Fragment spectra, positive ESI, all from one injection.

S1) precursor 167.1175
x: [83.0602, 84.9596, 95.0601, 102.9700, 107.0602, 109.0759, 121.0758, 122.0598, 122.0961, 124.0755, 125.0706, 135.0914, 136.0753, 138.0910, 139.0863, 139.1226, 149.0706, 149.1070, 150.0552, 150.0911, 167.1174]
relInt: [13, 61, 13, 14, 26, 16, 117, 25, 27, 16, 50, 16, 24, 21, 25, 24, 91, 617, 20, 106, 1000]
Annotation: Main product ions: 150.0911 C9H12NO+, 149.1070 C9H13N2+, 121.0758 C7H9N2+. Likely formula C9H14N2O ([M+H]+, ion C9H15N2O+). (p = 0.81). RT = 26 s

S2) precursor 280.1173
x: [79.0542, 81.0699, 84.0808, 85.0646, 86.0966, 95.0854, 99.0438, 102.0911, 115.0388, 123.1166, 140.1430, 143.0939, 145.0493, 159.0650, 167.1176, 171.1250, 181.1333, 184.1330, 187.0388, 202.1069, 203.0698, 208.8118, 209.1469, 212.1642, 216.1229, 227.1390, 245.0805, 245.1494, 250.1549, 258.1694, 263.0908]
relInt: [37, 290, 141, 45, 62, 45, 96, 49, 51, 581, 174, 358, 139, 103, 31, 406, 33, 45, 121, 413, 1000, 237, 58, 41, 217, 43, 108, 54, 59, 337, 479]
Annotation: Fragment formulas: 263.0908 C14H15O5+, 203.0698 C12H11O3+, 187.0388 C11H7O3+, 145.0493 C6H9O4+, 123.1166 C9H15+, 81.0699 C6H9+. Ion formula C14H18NO5+; adduct and structure open. (p = 1.00). RT = 162 s

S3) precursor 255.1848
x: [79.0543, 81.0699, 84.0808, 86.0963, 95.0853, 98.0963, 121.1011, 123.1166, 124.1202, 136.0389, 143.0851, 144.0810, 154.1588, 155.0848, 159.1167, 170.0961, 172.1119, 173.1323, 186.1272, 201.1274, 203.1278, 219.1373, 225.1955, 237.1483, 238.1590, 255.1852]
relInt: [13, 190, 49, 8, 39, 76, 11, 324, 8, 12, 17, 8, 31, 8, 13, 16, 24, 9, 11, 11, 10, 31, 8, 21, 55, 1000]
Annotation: Assigned ions: 123.1166 C9H15+, 81.0699 C6H9+. Ion formula C17H23N2+; adduct and structure open. (p = 0.98). RT = 172 s

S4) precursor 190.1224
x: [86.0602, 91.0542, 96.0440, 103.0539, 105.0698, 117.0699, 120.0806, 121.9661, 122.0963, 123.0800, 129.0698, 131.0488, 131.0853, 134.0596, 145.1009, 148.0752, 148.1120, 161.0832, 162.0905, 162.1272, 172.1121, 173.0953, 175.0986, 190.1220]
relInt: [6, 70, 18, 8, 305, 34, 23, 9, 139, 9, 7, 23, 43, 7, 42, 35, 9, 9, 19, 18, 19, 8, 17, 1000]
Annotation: Peaks explained: 122.0963 C8H12N+, 105.0698 C8H9+, 91.0542 C7H7+. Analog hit: C3 1 N-Acyl 2-phenylethylamine | C=CC(=O)NCCc1ccccc1 | [M+H]+ | delta +14.0157 | +CH2. Ion C12H16NO+, neutral C12H15NO. Probably one more CH2 (methylated form or homolog); the site is not known. The formula is firmer than the structure. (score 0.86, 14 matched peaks). RT = 187 s

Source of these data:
Organism: Homo sapiens
Mass spectrometer: Q Exactive
Study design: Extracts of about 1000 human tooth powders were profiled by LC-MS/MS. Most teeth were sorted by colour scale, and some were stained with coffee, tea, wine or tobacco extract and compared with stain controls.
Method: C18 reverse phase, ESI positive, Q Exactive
Material: tooth powder
Extract: methanol-water (1:1)
Clinical group: no disease reported
Dataset: phase2 1000 teeth
